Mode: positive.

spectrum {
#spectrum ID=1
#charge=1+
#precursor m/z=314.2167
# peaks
m=89.0598 i=100 <C4H9O2+>;
m=133.0860 i=57 <C6H13O3+>;
m=297.1898 i=23 <C13H29O7+ loss of NH3>;
m=177.1123 i=10;
m=70.0656 i=9;
m=84.0808 i=7;
m=86.0966 i=6;
m=191.1272 i=6;
m=290.8484 i=5;
m=59.0497 i=4 <C3H7O+>;
m=184.1185 i=4;
m=72.0810 i=4
}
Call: Likely formula C13H28O7 ([M+NH4]+, ion C13H32NO7+). Class: Organooxygen compounds. (p = 0.97). RT = 141 s.
Candidates for C13H28O7 [M+NH4]+, with the chance of each: hexaethylene glycol monomethyl ether, COCCOCCOCCOCCOCCOCCO: 30%; OCCCOCCOCCOCCOCCOCCO: 25%; CC(O)COCCOCCOCCOCCOCCO: 7%; none of these: 38%

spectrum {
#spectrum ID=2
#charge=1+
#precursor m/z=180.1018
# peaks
m=180.1018 i=100 <C10H14NO2+ (precursor)>;
m=138.0914 i=20 <C8H12NO+ loss of C2H2O>;
m=178.0860 i=16;
m=80.0496 i=13 <C5H6N+>;
m=162.0915 i=13 <C10H12NO+ loss of H2O>;
m=174.9850 i=12;
m=163.1230 i=9;
m=136.0755 i=8 <C8H10NO+ loss of C2H4O>;
m=135.0803 i=7 <C9H11O+ loss of CH3NO>;
m=121.0644 i=6 <C8H9O+ loss of C2H5NO>;
m=101.0598 i=6 <C5H9O2+ loss of C5H5N>;
m=163.0754 i=6 <C10H11O2+ loss of NH3>;
m=111.0441 i=4 <C6H7O2+ loss of C4H7N>;
m=96.0806 i=3 <C6H10N+ loss of C4H4O2>;
m=151.0757 i=3 <C9H11O2+ loss of CH3N>;
m=139.0756 i=3 <C8H11O2+ loss of C2H3N>;
m=55.0547 i=3 <C4H7+>;
m=135.0447 i=3 <C8H7O2+ loss of C2H7N>
}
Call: The ion is C10H14NO2+. (p = 1.00). RT = 145 s

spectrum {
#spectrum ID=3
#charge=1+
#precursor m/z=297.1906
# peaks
m=89.0598 i=100 <C4H9O2+>;
m=133.0859 i=41 <C6H13O3+>;
m=59.0496 i=11 <C3H7O+>;
m=87.0441 i=6 <C4H7O2+>;
m=103.0752 i=4 <C5H11O2+>;
m=195.1231 i=3 <C8H19O5+>;
m=177.1120 i=3 <C8H17O4+>;
m=147.1016 i=3 <C7H15O3+>;
m=107.0705 i=3 <C4H11O3+>;
m=239.1492 i=3;
m=90.0632 i=2;
m=151.0968 i=2 <C6H15O4+>
}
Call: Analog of Tetraethyleneglycol monobutyl ether (CCCCOCCOCCOCCOCCO); mass difference +46.0055, +CH2O2. That gives C13H28O7 ([M+H]+). Treat the relationship as a lead only. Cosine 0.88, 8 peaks. Possibly an in-source product of scan 1. RT = 139 s

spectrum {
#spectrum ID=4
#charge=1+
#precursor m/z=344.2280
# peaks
m=89.0598 i=100 <C4H9O2+ from *CCOCCO>;
m=133.0859 i=62 <C6H13O3+ from *CCOCCOCCO>;
m=327.2012 i=23 <C14H31O8+ loss of NH3>;
m=177.1121 i=15 <C8H17O4+ from *CCOCCOCCOCCO>;
m=87.0441 i=3;
m=90.0630 i=3;
m=134.0893 i=3;
m=239.1490 i=2;
m=283.1740 i=2;
m=328.2040 i=2;
m=107.0703 i=2;
m=221.1379 i=2;
m=195.1229 i=1
}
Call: Best structure, with high confidence: heptaethylene glycol, OCCOCCOCCOCCOCCOCCOCCO (C14H30O8, [M+NH4]+). Class: Organooxygen compounds. (p = 0.96). RT = 135 s.
Candidates for C14H30O8 [M+NH4]+, with the chance of each: heptaethylene glycol, OCCOCCOCCOCCOCCOCCOCCO: 96%; none of these: 4%

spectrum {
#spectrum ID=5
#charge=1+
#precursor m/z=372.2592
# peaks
m=89.0598 i=100 <C4H9O2+>;
m=133.0859 i=83 <C6H13O3+>;
m=327.2011 i=64 <C14H31O8+ loss of C2H7N>;
m=177.1121 i=24 <C8H17O4+>;
m=372.2592 i=7 <C16H38NO8+ (precursor)>;
m=328.2043 i=3;
m=103.0393 i=3;
m=70.0656 i=3;
m=86.0967 i=3;
m=283.1745 i=3;
m=239.1497 i=2;
m=131.0709 i=2;
m=221.1387 i=2;
m=107.0701 i=2;
m=193.1238 i=2;
m=232.9409 i=2;
m=51.9453 i=1;
m=63.0368 i=1
}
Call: Likely formula C16H34O8 ([M+NH4]+, ion C16H38NO8+). (p = 0.95). RT = 135 s.
Candidates for C16H34O8 [M+NH4]+, with the chance of each: CCOCCOCCOCCOCCOCCOCCOCCO: 20%; none of these: 80%

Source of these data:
Species: Homo sapiens
Mass spectrometer: Q Exactive
Study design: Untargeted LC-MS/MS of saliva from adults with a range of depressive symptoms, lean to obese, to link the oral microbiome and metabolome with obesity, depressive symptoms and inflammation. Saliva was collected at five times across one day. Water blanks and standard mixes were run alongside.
Time: waking
Material: saliva
Extract: 80% methanol
Study: SEED - Saliva Dataset
